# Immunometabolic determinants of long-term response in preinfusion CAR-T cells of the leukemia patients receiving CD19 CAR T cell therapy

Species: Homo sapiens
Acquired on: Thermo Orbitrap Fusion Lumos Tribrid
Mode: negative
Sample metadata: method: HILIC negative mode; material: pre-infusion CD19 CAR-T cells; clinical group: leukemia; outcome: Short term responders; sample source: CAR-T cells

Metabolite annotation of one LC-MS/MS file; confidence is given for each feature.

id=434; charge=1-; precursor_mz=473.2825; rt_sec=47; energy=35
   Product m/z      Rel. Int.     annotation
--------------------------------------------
      205.1590              6     C14H21O-
      267.1147              1   C14H20O3P-
      457.2505              3 C27H38O4P- (CH4 lost)
      458.2585              1  C27H39O4P-•
      473.2812            100    precursor
Interpretation: Ion C28H42O4P-, likely [M-H]- of C28H43O4P; structure open.
Possible structures for C28H43O4P [M-H]- (probability): bis(2,4-ditert-butylphenyl) hydrogen phosphate, CC(C)(C)c1ccc(OP(=O)(O)Oc2ccc(C(C)(C)C)cc2C(C)(C)C)c(C(C)(C)C)c1: 0.44 | bis(3,5-ditert-butyl-4-hydroxyphenyl)phosphinic acid, CC(C)(C)c1cc(P(=O)(O)c2cc(C(C)(C)C)c(O)c(C(C)(C)C)c2)cc(C(C)(C)C)c1O: 0.11 | bis(3,5-ditert-butylphenyl) hydrogen phosphate, CC(C)(C)c1cc(OP(=O)(O)Oc2cc(C(C)(C)C)cc(C(C)(C)C)c2)cc(C(C)(C)C)c1: 0.04 | other: 0.41

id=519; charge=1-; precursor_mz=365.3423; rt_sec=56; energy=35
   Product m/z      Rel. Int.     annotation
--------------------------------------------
      123.9985              1
      283.2634              1 C18H35O2- (C6H10 lost)
      365.3414            100    precursor
Interpretation: Composition C24H45O2-; not identified further.

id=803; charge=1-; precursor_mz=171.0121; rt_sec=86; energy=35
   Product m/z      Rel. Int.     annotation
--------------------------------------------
       59.0135              2
       79.9571             64
      106.0421              1
      107.0500             31 C7H7O- (O2S lost)
      127.0764              2
      127.1125              2
      153.0918              2
      171.0118            100    precursor
Interpretation: Composition C7H7O3S-; not identified further. Likely class: Benzene and substituted derivatives.

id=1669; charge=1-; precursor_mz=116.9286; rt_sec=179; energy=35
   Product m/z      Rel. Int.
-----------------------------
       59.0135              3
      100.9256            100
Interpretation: Unknown.

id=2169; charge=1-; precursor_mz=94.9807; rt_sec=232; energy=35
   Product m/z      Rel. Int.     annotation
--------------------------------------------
       50.0033              4
       59.9671              3
       67.0299             13
       68.0140              3
       76.9698            100 CHO2S- (H2O lost)
       79.9571             47
       94.9804             82    precursor
Interpretation: Composition CH3O3S-; not identified further. Possibly formed in the source.

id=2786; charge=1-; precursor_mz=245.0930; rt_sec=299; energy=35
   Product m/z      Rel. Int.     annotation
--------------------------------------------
       58.0295             26      C2H4NO-
       59.0135            100      C2H3O2-
       61.9880             33
       74.0244             78     C2H4NO2-
       87.0085             52      C3H3O3-
       98.0245             21     C4H4NO2-
      116.0354             14     C4H6NO3-
      116.0501             34       C8H6N-
      142.9435             27
      154.1623             10
      159.0919             11 C10H11N2- (C3H2O3 lost)
      199.8819             10
      203.0818             82 C11H11N2O2- (C2H2O lost)
      245.0925             40    precursor
Interpretation: Composition C13H13N2O3-; not identified further. Likely class: Carboxylic acids and derivatives.

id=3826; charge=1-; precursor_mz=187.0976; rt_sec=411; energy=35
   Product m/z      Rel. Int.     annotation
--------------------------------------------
       57.0343              9       C3H5O-
       59.0135             11      C2H3O2-
       72.0452              5
       73.0293              7      C3H5O2-
       97.0656             12 C6H9O- (C3H6O3 lost)
      114.0920              5
      115.0955             10
      123.0812              9 C8H11O- (CH2O2 + H2O lost)
      125.0797             35
      125.0968            100 C8H13O- (CH2O3 lost)
      143.0705              9 C7H11O3- (C2H4O lost)
      143.0902             18
      169.0695             12
      187.0971             35    precursor
Interpretation: Ion C9H15O4-, likely [M-H]- of C9H16O4; structure open.
Possible structures for C9H16O4 [M-H]- (probability): Azelaic acid, O=C(O)CCCCCCCC(=O)O: 0.39 | other: 0.61

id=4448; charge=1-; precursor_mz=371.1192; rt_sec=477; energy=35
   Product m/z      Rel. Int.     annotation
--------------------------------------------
       71.0135             31      C3H3O2-
       85.0291             69      C4H5O2-
       89.0241             46      C3H5O3-
      101.0242             18      C4H5O3-
      113.0240            100      C5H5O3-
      119.0347             10      C4H7O4-
      131.0346             46      C5H7O4-
      161.0451              4      C6H9O5-
      179.0555             20     C6H11O6-
      274.8801             43
      275.8797              7
      292.8906             15
      352.8573             49
      353.8576             11
Interpretation: Composition C13H23O12-; not identified further.
